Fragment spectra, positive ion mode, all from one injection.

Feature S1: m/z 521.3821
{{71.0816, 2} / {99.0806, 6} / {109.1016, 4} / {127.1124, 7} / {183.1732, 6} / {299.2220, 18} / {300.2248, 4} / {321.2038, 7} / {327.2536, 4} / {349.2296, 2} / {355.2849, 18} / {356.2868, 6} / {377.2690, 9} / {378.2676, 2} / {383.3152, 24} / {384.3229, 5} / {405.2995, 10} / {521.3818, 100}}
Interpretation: C29H54NaO6+; most likely C29H54O6 as [M+Na]+. No structure assigned. (p = 0.99). Retention 10.8 min.
Peaks:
m/z 521.3818 precursor
m/z 405.2995 C23H42NaO4+ loss of C6H12O2
m/z 383.3152 C23H43O4+ loss of C6H11NaO2
m/z 355.2849 C21H39O4+ loss of C8H15NaO2
m/z 327.2536 C19H35O4+ loss of C10H19NaO2
m/z 321.2038 C17H30NaO4+
m/z 299.2220 C17H31O4+
m/z 127.1124 C8H15O+
m/z 109.1016 C8H13+
m/z 99.0806 C6H11O+

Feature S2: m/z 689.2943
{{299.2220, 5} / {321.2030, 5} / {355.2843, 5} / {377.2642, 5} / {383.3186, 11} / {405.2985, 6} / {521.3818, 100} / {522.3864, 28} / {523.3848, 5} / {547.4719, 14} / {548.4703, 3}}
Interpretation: Unknown. Retention 10.8 min.

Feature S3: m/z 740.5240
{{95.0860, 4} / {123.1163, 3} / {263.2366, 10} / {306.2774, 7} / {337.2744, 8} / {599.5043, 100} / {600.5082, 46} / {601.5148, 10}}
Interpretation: Level 3: PE 36:4 | C41H74NO8P | [M+H]+. Retention 10.8 min.
Peaks:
m/z 599.5043 C39H67O4+ loss of C2H8NO4P
m/z 337.2744 C21H37O3+
m/z 263.2366 C18H31O+

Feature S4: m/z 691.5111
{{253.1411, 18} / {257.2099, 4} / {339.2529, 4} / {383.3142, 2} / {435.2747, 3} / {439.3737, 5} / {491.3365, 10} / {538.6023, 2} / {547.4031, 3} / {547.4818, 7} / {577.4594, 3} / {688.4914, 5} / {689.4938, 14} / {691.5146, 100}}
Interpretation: Not annotated. Retention 10.9 min.

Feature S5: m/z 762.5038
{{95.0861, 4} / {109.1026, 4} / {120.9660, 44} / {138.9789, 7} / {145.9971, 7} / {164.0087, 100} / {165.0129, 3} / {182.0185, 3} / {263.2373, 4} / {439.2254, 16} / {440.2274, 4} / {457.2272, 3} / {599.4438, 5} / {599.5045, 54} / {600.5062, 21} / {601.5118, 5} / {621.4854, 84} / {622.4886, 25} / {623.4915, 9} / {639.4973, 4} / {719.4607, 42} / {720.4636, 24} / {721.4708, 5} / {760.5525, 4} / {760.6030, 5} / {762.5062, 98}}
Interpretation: C41H74NNaO8P+; most likely C41H74NO8P as [M+Na]+. No structure assigned. (p = 0.95). Retention 11.0 min.
Peaks:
m/z 762.5062 precursor
m/z 719.4607 C39H69NaO8P+ loss of C2H5N
m/z 621.4854 C39H66NaO4+ loss of C2H8NO4P
m/z 599.5045 C39H67O4+ loss of C2H7NNaO4P
m/z 439.2254 C23H36O6P+
m/z 263.2373 C18H31O+
m/z 164.0087 C2H8NNaO4P+
m/z 145.9971 C2H6NNaO3P+
m/z 138.9789 C2H4O5P+
m/z 95.0861 C7H11+

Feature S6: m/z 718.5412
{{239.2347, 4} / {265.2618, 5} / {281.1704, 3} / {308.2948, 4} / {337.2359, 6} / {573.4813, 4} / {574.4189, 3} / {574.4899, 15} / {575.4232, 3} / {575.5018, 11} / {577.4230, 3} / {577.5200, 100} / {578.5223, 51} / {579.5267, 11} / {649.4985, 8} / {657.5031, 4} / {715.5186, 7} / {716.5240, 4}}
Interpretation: phosphatidylethanolamine; PE 34:1; C39H76NO8P; [M+H]+. Retention 11.1 min.
Peaks:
m/z 577.5200 C37H69O4+ loss of C2H8NO4P
m/z 575.5018 C37H67O4+ loss of C2H10NO4P
m/z 337.2359 C20H33O4+
m/z 308.2948 C20H38NO+

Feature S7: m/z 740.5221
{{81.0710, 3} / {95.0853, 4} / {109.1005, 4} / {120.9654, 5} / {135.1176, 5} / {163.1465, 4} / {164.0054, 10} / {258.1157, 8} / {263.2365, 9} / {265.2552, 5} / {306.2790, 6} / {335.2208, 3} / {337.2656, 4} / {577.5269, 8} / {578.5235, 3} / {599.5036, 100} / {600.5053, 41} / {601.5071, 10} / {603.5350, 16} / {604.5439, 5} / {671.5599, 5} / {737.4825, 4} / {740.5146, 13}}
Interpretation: Lipid PE 34:1 (C39H76NO8P, [M+Na]+); chains and positions are not fixed. Another ion of the same compound would help confirm this. (p = 0.91). Retention 11.4 min.
Peaks:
m/z 740.5146 precursor
m/z 604.5439 C35H75NO4P+ loss of C4HNaO4
m/z 306.2790 C20H36NO+
m/z 263.2365 C18H31O+
m/z 135.1176 C10H15+

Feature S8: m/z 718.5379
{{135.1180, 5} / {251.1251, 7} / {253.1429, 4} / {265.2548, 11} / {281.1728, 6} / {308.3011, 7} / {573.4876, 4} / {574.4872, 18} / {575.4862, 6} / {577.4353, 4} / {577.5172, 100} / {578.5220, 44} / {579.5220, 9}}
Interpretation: Fragments are those of a phosphatidylethanolamine. Mass fits PE 34:1, C39H76NO8P, as [M+H]+. Retention 11.5 min.
Peaks:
m/z 577.5172 C37H69O4+ loss of C2H8NO4P
m/z 573.4876 C37H65O4+ loss of C2H12NO4P
m/z 253.1429 C14H21O4+

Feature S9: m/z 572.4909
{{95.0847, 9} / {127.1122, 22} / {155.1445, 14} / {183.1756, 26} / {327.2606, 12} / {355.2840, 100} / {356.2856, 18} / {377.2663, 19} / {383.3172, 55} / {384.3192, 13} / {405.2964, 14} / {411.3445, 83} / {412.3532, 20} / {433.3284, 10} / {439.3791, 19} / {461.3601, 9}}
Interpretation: [M+NH4]+ of TG 30:0, C33H62O6 (rule-based lipid annotation). Retention 11.7 min.
Peaks:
m/z 439.3791 C27H51O4+ loss of C6H15NO2
m/z 383.3172 C23H43O4+ loss of C10H23NO2
m/z 355.2840 C21H39O4+
m/z 127.1122 C8H15O+
m/z 95.0847 C7H11+

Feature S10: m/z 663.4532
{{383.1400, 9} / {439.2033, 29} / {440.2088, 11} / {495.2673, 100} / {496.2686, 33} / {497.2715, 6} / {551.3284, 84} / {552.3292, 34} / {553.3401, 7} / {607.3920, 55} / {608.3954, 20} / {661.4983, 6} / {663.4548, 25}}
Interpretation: Putatively Tris(2,4-di-tert-butylphenyl)phosphate (C42H63O4P, [M+H]+): CC(C)(C)c1cc(C(C)(C)C)ccc1OP(=O)(Oc1ccc(C(C)(C)C)cc1C(C)(C)C)Oc1ccc(C(C)(C)C)cc1C(C)(C)C. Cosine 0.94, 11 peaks. Retention 11.8 min.
Peaks:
m/z 663.4548 precursor
m/z 607.3920 C38H56O4P+ loss of C4H8
m/z 551.3284 C34H48O4P+ loss of C8H16
m/z 495.2673 C30H40O4P+ loss of C12H24
m/z 439.2033 C26H32O4P+
m/z 383.1400 C22H24O4P+

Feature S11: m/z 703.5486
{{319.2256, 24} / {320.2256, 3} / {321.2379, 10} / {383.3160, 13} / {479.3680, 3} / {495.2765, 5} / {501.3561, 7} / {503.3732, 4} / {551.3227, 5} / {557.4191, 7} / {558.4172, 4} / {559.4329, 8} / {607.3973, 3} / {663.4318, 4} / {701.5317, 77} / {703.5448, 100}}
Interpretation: Not annotated. Retention 11.9 min.

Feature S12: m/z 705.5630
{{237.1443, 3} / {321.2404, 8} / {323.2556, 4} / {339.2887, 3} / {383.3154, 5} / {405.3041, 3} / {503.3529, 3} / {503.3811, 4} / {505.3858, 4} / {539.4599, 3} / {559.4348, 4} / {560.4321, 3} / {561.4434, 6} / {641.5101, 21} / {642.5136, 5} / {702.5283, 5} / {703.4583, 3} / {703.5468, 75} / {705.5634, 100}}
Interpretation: Not annotated. Retention 12.2 min.

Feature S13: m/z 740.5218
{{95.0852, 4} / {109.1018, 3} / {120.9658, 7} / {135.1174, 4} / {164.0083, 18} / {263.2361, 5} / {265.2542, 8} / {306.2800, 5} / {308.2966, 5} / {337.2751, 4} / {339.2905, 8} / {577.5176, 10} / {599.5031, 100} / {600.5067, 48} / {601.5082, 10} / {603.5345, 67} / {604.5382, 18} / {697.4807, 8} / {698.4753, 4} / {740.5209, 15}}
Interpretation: Lipid PE 34:1 (C39H76NO8P, [M+Na]+); chains and positions are not fixed. Another ion of the same compound would help confirm this. (p = 0.92). Retention 13.1 min.
Peaks:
m/z 740.5209 precursor
m/z 697.4807 C37H71NaO8P+ loss of C2H5N
m/z 603.5345 C37H72NaO4+ loss of C2H4NO4P
m/z 599.5031 C37H68NaO4+ loss of C2H8NO4P
m/z 339.2905 C21H39O3+
m/z 337.2751 C21H37O3+
m/z 306.2800 C20H36NO+
m/z 263.2361 C18H31O+
m/z 164.0083 C2H8NNaO4P+

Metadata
Source given for the study: food fermentation metagenome
Acquired on: maXis
Preparation in this study: Standard ethanol extraction; C18 reversed-phase UHPLC, Bruker maXis Impact, positive polarity data-dependent LC-MS/MS.
Sample: food description: cooked chickpea/sunflower seed tempeh; method: maXis Impact, C18 RP-UHPLC, positive mode LC-MS/MS; material: Tempeh_fermented_legume_product; extract: ethanol
Title: GFOP - Food - Plate4 fermented
MassIVE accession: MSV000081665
